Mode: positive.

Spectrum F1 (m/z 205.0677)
57.070 (2), 60.081 (13), 85.029 (80, C4H5O2+), 86.032 (7), 87.044 (4, C4H7O2+), 144.101 (3), 145.049 (7, C6H9O4+ (H5NaO2 lost)), 149.023 (18), 163.940 (5), 187.081 (2), 205.068 (100, C6H14NaO6+ precursor)
Call: Mannitol, OCC(O)C(O)C(O)C(O)CO or a close isomer (C6H14O6, [M+Na]+). Estimated probability 0.92. tR 90 s.
Chance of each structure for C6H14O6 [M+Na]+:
  Mannitol, OCC(O)C(O)C(O)C(O)CO, p=92%
  not listed, p=8%

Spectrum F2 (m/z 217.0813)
69.070 (14, C5H9+), 72.081 (3), 73.029 (2), 83.050 (3), 85.040 (100, C3H5N2O+), 89.060 (3), 97.029 (3), 101.060 (2), 111.044 (10, C6H7O2+), 111.117 (10), 127.051 (2), 129.070 (4), 131.002 (3), 149.012 (3), 155.070 (14), 173.081 (16), 177.008 (2), 217.082 (4, C8H13N2O5+ precursor)
Call: Likely formula C8H12N2O5 ([M+H]+, ion C8H13N2O5+). Estimated probability 0.98. tR 100 s.
Chance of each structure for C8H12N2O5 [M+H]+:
  O=c1[nH]ccn1C1OC(CO)C(O)C1O, p=14%
  OCC1OC(n2cnc(O)c2)C(O)C1O (in silico), p=4%
  not listed, p=82%

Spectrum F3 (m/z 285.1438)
61.029 (10, C2H5O2+), 69.034 (8, C4H5O+), 82.066 (55, C5H8N+), 85.029 (54, C4H5O2+), 86.097 (8, C5H12N+), 97.029 (13, C5H5O2+), 127.039 (14, C6H7O3+), 128.070 (13, C6H10NO2+), 129.102 (7, C6H13N2O+), 145.050 (12, C6H9O4+), 145.097 (8, C6H13N2O2+), 152.057 (10), 221.033 (12), 221.129 (7, C12H17N2O2+ (CH2O2 + H2O lost)), 222.113 (9, C12H16NO3+ (CH5NO2 lost)), 239.044 (13), 239.138 (100, C12H19N2O3+ (CH2O2 lost)), 240.143 (8), 267.039 (7), 267.133 (19, C13H19N2O4+ (H2O lost)), 268.115 (13), 285.143 (18, C13H21N2O5+ precursor)
Call: Likely formula C13H20N2O5 ([M+H]+, ion C13H21N2O5+). Class: Carboxylic acids and derivatives. Estimated probability 0.71. tR 101 s.

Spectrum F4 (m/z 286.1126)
61.029 (22, C2H5O2+), 69.034 (14, C4H5O+), 69.070 (18, C5H9+), 82.066 (42), 85.029 (100, C4H5O2+), 86.097 (13), 91.039 (5, C3H7O3+), 91.054 (5, C7H7+), 97.029 (37, C5H5O2+), 98.985 (5), 111.117 (18, C8H15+), 127.039 (31, C6H7O3+), 128.071 (6), 129.102 (17), 136.075 (21), 145.049 (27, C6H9O4+), 194.071 (5), 221.033 (16), 239.044 (13), 239.138 (56), 240.142 (12), 267.133 (12)
Call: The ion is C9H20NO9+. Estimated probability 0.99. tR 105 s.

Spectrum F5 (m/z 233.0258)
57.071 (6), 69.070 (11), 71.086 (6), 85.029 (100, C4H5O2+), 96.961 (6), 111.044 (10), 113.964 (21), 114.972 (6), 117.971 (6), 128.951 (8), 129.055 (6), 140.986 (6), 141.959 (33), 146.974 (7), 155.071 (7), 159.970 (6), 164.985 (9), 173.081 (29), 176.981 (11), 215.016 (56, C6H8NaO7+ (H2O lost)), 217.107 (61), 233.028 (6, C6H10NaO8+ precursor)
Call: Likely formula C6H10O8 ([M+Na]+, ion C6H10NaO8+). Estimated probability 0.96. tR 112 s.
Chance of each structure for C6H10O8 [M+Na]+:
  Mucic acid, O=C(O)C(O)C(O)C(O)C(O)C(=O)O, p=41%
  2,3,4,5,6-pentahydroxyoxane-2-carboxylic acid, O=C(O)C1(O)OC(O)C(O)C(O)C1O, p=6%
  3,3,4,5,6-pentahydroxyoxane-2-carboxylic acid, O=C(O)C1OC(O)C(O)C(O)C1(O)O, p=5%
  O=C(O)C1(O)OC1(O)C(O)C(O)CO, p=4%
  not listed, p=44%

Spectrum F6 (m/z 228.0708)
69.034 (7, C4H5O+), 69.070 (9, C5H9+), 83.013 (10, C4H3O2+), 85.029 (31, C4H5O2+), 101.024 (18, C4H5O3+), 105.018 (7, C3H5O4+), 105.034 (8), 111.008 (22, C5H3O3+), 113.023 (19, C5H5O3+), 113.964 (16), 114.091 (21), 115.003 (10, C4H3O4+), 129.018 (61, C5H5O4+ (CH9NO4 lost)), 135.117 (7), 139.002 (7), 141.091 (9), 141.959 (23), 149.059 (9), 157.013 (100, C6H5O5+ (H9NO3 lost)), 159.969 (8), 175.023 (18, C6H7O6+ (2 H2O + NH3 lost)), 184.064 (17)
Call: Likely formula C6H10O8 ([M+NH4]+, ion C6H14NO8+). Estimated probability 0.98. tR 123 s.

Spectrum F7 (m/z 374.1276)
57.034 (6, C3H5O+), 69.034 (13, C4H5O+), 73.047 (22), 78.954 (6), 85.029 (100, C4H5O2+), 87.008 (24, C3H3O3+), 91.958 (5), 97.029 (37, C5H5O2+), 105.018 (69, C3H5O4+), 109.029 (8, C6H5O2+), 127.039 (28, C6H7O3+), 131.034 (15, C5H7O4+), 137.021 (6), 141.018 (61, C6H5O4+), 145.050 (10, C6H9O4+), 148.080 (7), 159.028 (62, C6H7O5+), 177.039 (8, C6H9O6+), 203.781 (6)
Call: Likely formula C12H20O12 ([M+NH4]+, ion C12H24NO12+). Estimated probability 0.99. tR 124 s.

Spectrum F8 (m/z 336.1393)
56.050 (5, C3H6N+), 90.022 (4), 98.976 (20), 98.985 (8), 102.055 (56, C4H8NO2+), 110.976 (5), 125.843 (4), 132.065 (29, C5H10NO3+), 144.981 (18), 157.097 (37, C7H13N2O2+), 158.996 (29), 160.060 (100, C6H10NO4+), 177.008 (4), 185.092 (42, C8H13N2O3+), 186.990 (5), 189.086 (5, C7H13N2O4+), 203.102 (80, C8H15N2O4+), 235.093 (23, C8H15N2O6+), 261.109 (5, C10H17N2O6+ (C2H5NO2 lost)), 308.899 (20), 318.128 (7, C12H20N3O7+ (H2O lost)), 336.139 (20, C12H22N3O8+ precursor)
Call: The ion is C12H22N3O8+. Class: Carboxylic acids and derivatives. Estimated probability 1.00. tR 127 s.

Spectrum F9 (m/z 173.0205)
67.055 (8), 83.050 (2), 95.086 (6), 98.984 (100, H4O4P+ (C3H6O2 lost)), 100.112 (2), 109.101 (11), 122.020 (3), 126.972 (3), 131.930 (6), 131.951 (3), 132.004 (13), 132.958 (2), 150.014 (7), 154.941 (2), 155.070 (3), 155.973 (3)
Call: Likely formula C3H9O6P ([M+H]+, ion C3H10O6P+). Estimated probability 0.95. tR 145 s.
Chance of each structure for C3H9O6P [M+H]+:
  Glycerol 3-phosphate, O=P(O)(O)OCC(O)CO, p=36%
  Glycerol 2-phosphate, O=P(O)(O)OC(CO)CO, p=11%
  1,2-dihydroxypropyl dihydrogen phosphate, CC(O)C(O)OP(=O)(O)O, p=5%
  1,1-dihydroxypropan-2-yl dihydrogen phosphate, CC(OP(=O)(O)O)C(O)O, p=4%
  not listed, p=44%

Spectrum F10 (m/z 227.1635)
67.055 (6, C5H7+), 71.050 (8, C4H7O+), 93.070 (8, C7H9+), 95.086 (9, C7H11+), 99.044 (12, C5H7O2+), 99.081 (17), 107.086 (10, C8H11+), 109.101 (100, C8H13+), 114.092 (7), 121.101 (11, C9H13+), 123.080 (30, C8H11O+), 125.096 (8), 127.111 (13, C8H15O+), 133.101 (12, C10H13+ (C3H10O3 lost)), 149.132 (15, C11H17+ (C2H6O3 lost)), 151.111 (47, C10H15O+ (C3H8O2 lost)), 163.940 (7), 167.143 (8, C11H19O+ (C2H4O2 lost)), 169.122 (7, C10H17O2+ (C3H6O lost)), 173.132 (12, C13H17+ (3 H2O lost)), 191.143 (15, C13H19O+ (2 H2O lost)), 209.153 (22, C13H21O2+ (H2O lost))
Call: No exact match. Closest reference: 7-methylidene-10-oxo-4-propan-2-ylundec-5-enoic acid, C=C(C=CC(CCC(=O)O)C(C)C)CCC(C)=O ([M+H]+ 253.1798), shifted by -26.0157 (-C2H2). (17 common, 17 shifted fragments) Likely C13H22O3, observed as [M+H]+. The formula is firmer than the structure. tR 466 s.

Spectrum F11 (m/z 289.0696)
69.070 (2), 91.055 (2, C7H7+), 95.050 (3, C6H7O+), 107.049 (3, C7H7O+), 109.101 (7), 111.117 (2), 119.086 (20), 127.039 (2, C6H7O3+), 135.080 (4), 149.023 (6, C8H5O3+), 163.132 (2), 177.054 (2, C10H9O3+), 181.049 (2, C9H9O4+), 205.085 (2, C12H13O3+ (C3O3 lost)), 209.153 (3), 227.163 (2), 248.901 (2), 249.112 (2), 274.046 (37, C14H10O6+•), 275.050 (2), 279.158 (3), 289.070 (100, C15H13O6+ precursor)
Call: Likely formula C15H12O6 ([M+H]+, ion C15H13O6+). Class: Benzopyrans. Estimated probability 0.95. tR 471 s.

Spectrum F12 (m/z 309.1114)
59.050 (38, C3H7O+), 72.081 (5), 85.965 (4), 90.022 (5), 93.070 (5, C7H9+), 95.079 (4), 99.044 (7, C5H7O2+), 101.060 (6, C5H9O2+), 107.049 (26, C7H7O+), 163.973 (4), 177.821 (5), 187.111 (5), 211.075 (100, C14H11O2+ (C5H6O2 lost)), 225.091 (23, C15H13O2+ (C4H4O2 lost)), 249.090 (6, C17H13O2+ (C2H4O2 lost)), 263.107 (25, C18H15O2+ (CH2O2 lost)), 290.890 (7)
Call: Formula only (level 4): ion C19H17O4+; adduct uncertain. tR 474 s.

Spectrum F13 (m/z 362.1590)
81.070 (4), 127.075 (3), 167.071 (4, C9H11O3+), 211.075 (100, C14H11O2+), 211.095 (4), 212.079 (5), 222.159 (3), 225.090 (39, C15H13O2+), 230.082 (7, C13H12NO3+), 231.065 (12, C13H11O4+), 245.096 (4, C18H13O+), 249.092 (4, C17H13O2+), 253.086 (5, C16H13O3+), 263.107 (16, C18H15O2+ (CH9NO4 lost)), 267.103 (5, C17H15O3+ (C2H9NO3 lost)), 273.091 (12, C19H13O2+ (H11NO4 lost)), 291.102 (17, C19H15O3+ (H9NO3 lost)), 291.194 (5), 309.112 (17, C19H17O4+ (2 H2O + NH3 lost)), 326.269 (5), 344.279 (18), 345.280 (3)
Call: Likely formula C19H20O6 ([M+NH4]+, ion C19H24NO6+). Estimated probability 0.92. tR 476 s.
Chance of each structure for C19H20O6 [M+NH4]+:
  carpinontriol B, O=C1CCc2ccc(O)c(c2)-c2cc(ccc2O)CC(O)C(O)C1O, p=18%
  Carpinontriol A, O=C1CC(O)C(O)Cc2ccc(O)c(c2)-c2cc(ccc2O)CC1O, p=8%
  O=C1CC(O)Cc2ccc(O)c(c2)-c2cc(ccc2O)CC(O)C1O, p=8%
  not listed, p=66%

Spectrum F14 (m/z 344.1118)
69.034 (2), 81.034 (3), 87.044 (3), 115.039 (3), 181.049 (17, C9H9O4+), 182.053 (2), 185.059 (4), 211.075 (4, C14H11O2+), 230.081 (34, C13H12NO3+), 231.065 (100, C13H11O4+), 232.068 (9)
Call: Likely formula C18H17NO6 ([M+H]+, ion C18H18NO6+). Class: Pyrans. Estimated probability 0.93. tR 476 s.
Chance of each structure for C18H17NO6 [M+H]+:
  Pestalamide A, CC(CC(=O)NC(=O)c1coc(Cc2ccccc2)cc1=O)C(=O)O, p=52%
  CC(CC(=O)O)C(=O)NC(=O)c1coc(Cc2ccccc2)cc1=O (in silico), p=3%
  not listed, p=45%

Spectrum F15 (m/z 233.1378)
55.055 (6, C4H7+), 57.071 (10, C4H9+), 67.055 (6, C5H7+), 69.071 (12, C5H9+), 81.070 (7, C6H9+), 97.101 (7, C7H13+), 111.044 (29, C6H7O2+), 111.080 (5, C7H11O+), 125.096 (10, C8H13O+), 133.101 (6, C10H13+), 151.111 (6, C10H15O+ (CH6O4 lost)), 153.092 (6), 155.070 (22, C8H11O3+ (C3H10O2 lost)), 171.137 (6, C10H19O2+ (CH2O3 lost)), 173.080 (54, C8H13O4+ (C3H8O lost)), 179.107 (6, C11H15O2+ (3 H2O lost)), 190.182 (5), 194.941 (7), 199.097 (9, C10H15O4+ (CH6O lost)), 215.127 (100, C11H19O4+ (H2O lost)), 216.131 (8), 217.107 (90, C10H17O5+ (CH4 lost))
Call: Likely formula C11H20O5 ([M+H]+, ion C11H21O5+). Estimated probability 0.81. tR 484 s.

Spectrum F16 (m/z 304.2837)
55.055 (3), 57.071 (3), 69.070 (97, C5H9+), 71.086 (2), 74.061 (7), 75.027 (3), 83.086 (3), 111.117 (100, C8H15+), 112.120 (6), 122.081 (23), 137.060 (3), 183.101 (3), 199.170 (4), 242.229 (2), 286.218 (10), 304.284 (25, C17H38NO3+ precursor)
Call: The ion is C17H38NO3+. Estimated probability 1.00. tR 488 s.

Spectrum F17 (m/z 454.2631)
69.034 (4), 81.034 (4), 85.029 (87, C4H5O2+), 97.029 (14, C5H5O2+), 97.920 (2), 99.044 (29, C5H7O2+), 103.039 (74, C4H7O3+), 109.029 (16, C6H5O2+), 127.039 (100, C6H7O3+), 145.049 (35, C6H9O4+), 148.812 (3), 163.060 (5, C6H11O5+), 165.845 (3), 184.185 (2), 187.060 (4, C8H11O5+)
Call: Likely formula C20H36O10 ([M+NH4]+, ion C20H40NO10+). Class: Saccharolipids. Estimated probability 0.99. tR 491 s.
Chance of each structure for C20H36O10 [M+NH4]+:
  CCCCCC(CC)OC1OC(COC(=O)CC(C)(O)CC(=O)O)C(O)C(O)C1O, p=16%
  CCCCCCCCOC1OC(COC(=O)CC(C)(O)CC(=O)O)C(O)C(O)C1O (in silico), p=3%
  not listed, p=81%

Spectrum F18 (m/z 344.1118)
87.044 (2), 115.039 (3), 185.059 (2), 230.081 (38, C13H12NO3+), 231.065 (100, C13H11O4+), 232.068 (11)
Call: Likely formula C18H17NO6 ([M+H]+, ion C18H18NO6+). Class: Pyrans. Estimated probability 0.93. tR 498 s.
Chance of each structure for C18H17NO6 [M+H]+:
  Pestalamide A, CC(CC(=O)NC(=O)c1coc(Cc2ccccc2)cc1=O)C(=O)O, p=52%
  CC(CC(=O)O)C(=O)NC(=O)c1coc(Cc2ccccc2)cc1=O (in silico), p=3%
  not listed, p=45%

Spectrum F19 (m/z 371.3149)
73.047 (40), 83.050 (24, C5H7O+), 90.022 (22), 99.044 (18, C5H7O2+), 101.060 (100, C5H9O2+), 107.086 (17, C8H11+), 111.044 (98, C6H7O2+), 119.969 (18), 119.978 (22), 121.101 (19, C9H13+), 129.055 (76, C6H9O3+), 159.935 (19), 196.221 (19), 264.256 (22), 282.278 (25)
Call: The ion is C22H43O4+. Estimated probability 0.99. tR 499 s.

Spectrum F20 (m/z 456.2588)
84.045 (4, C4H6NO+), 96.045 (2), 98.060 (4, C5H8NO+), 126.055 (21, C6H8NO2+), 138.055 (100, C7H8NO2+), 139.058 (4), 144.065 (19, C6H10NO3+), 168.064 (15, C8H10NO3+), 186.076 (16, C8H12NO4+), 204.087 (10, C8H14NO5+), 374.851 (2)
Call: The ion is C23H38NO8+. Class: Organooxygen compounds. Estimated probability 0.99. tR 503 s.

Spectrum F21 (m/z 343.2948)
98.985 (3), 105.034 (3), 163.075 (4), 223.133 (3), 230.081 (22), 231.065 (52), 240.232 (100, C15H30NO+), 241.235 (11)
Call: The ion is C19H39N2O3+. Class: Carboxylic acids and derivatives. Estimated probability 0.97. tR 506 s.

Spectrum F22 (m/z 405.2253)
79.055 (4, C6H7+), 81.070 (3), 97.101 (20), 107.086 (13, C8H11+), 121.101 (4, C9H13+), 125.096 (23), 163.039 (100, C9H7O3+), 164.042 (6), 171.102 (23), 181.049 (76, C9H9O4+), 187.147 (30, C14H19+), 189.112 (15), 189.164 (16, C14H21+), 205.159 (5, C14H21O+), 217.143 (13), 227.126 (21), 245.139 (13), 251.091 (4), 351.195 (7, C23H27O3+ (3 H2O lost)), 369.206 (13, C23H29O4+ (2 H2O lost)), 387.215 (66, C23H31O5+ (H2O lost)), 388.220 (7)
Call: C23H32O6, [M+H]+: CC1CCC2C(C)(C)C(O)C(O)CC2(C)C12Cc1c(O)cc(CO)c(C=O)c1O2 or an isomer (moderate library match). Belongs to Organoheterocyclic compounds > Benzofurans. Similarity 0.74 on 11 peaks. tR 509 s.

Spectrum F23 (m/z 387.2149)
79.055 (3), 81.070 (3), 93.070 (3), 95.086 (4), 97.101 (4, C7H13+), 101.060 (3), 107.086 (4), 121.102 (3), 123.081 (4), 125.097 (3), 129.054 (4), 133.103 (3), 145.101 (3), 147.116 (3), 163.039 (100, C9H7O3+), 164.042 (3), 183.101 (3), 187.148 (30, C14H19+), 189.127 (3), 189.164 (5, C14H21+), 351.195 (12, C23H27O3+ (2 H2O lost)), 387.215 (82, C23H31O5+ precursor)
Call: The ion is C23H31O5+. Class: Benzofurans. Estimated probability 0.99. Co-elutes with F22, which gives this ion as a fragment: possibly formed in the source. tR 511 s.

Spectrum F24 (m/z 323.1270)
144.057 (5), 147.081 (3), 149.024 (5, C8H5O3+), 175.075 (5, C11H11O2+), 176.083 (22, C11H12O2+•), 221.096 (3), 249.090 (8, C17H13O2+ (C3H6O2 lost)), 265.086 (2), 281.117 (100, C18H17O3+ (C2H2O lost)), 282.119 (14)
Call: The ion is C20H19O4+. Estimated probability 1.00. tR 515 s.
Chance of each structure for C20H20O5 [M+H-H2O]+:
  COc1cc2cc(c1OC)Oc1ccc(cc1)CCC(=O)OCC=C2 (in silico), p=5%
  COc1cc2cc(c1O)Oc1ccc(cc1)CCC(O)=CC(=O)CC2, p=4%
  COc1c(O)cc2cc1Oc1ccc(cc1)CCC(=O)CC(O)C=C2 (in silico), p=3%
  not listed, p=88%

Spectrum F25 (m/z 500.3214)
69.034 (11, C4H5O+), 81.070 (10, C6H9+), 85.029 (85, C4H5O2+), 95.086 (6, C7H11+), 99.044 (4, C5H7O2+), 109.101 (6, C8H13+), 123.117 (12, C9H15+), 127.039 (22, C6H7O3+), 135.117 (13, C10H15+), 145.049 (35, C6H9O4+), 149.132 (19, C11H17+), 151.111 (12, C10H15O+), 161.132 (4, C12H17+), 165.128 (11, C11H17O+), 193.159 (5, C13H21O+), 231.209 (19, C17H27+), 257.225 (62, C19H29+), 258.229 (10), 275.236 (100, C19H31O+), 276.240 (16), 285.221 (14), 303.232 (21, C20H31O2+)
Call: Likely formula C26H42O8 ([M+NH4]+, ion C26H46NO8+). Class: Prenol lipids. Estimated probability 0.99. tR 515 s.

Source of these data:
The study covers: Bacteria, Fungi
Instrument: Q Exactive Plus
Sample: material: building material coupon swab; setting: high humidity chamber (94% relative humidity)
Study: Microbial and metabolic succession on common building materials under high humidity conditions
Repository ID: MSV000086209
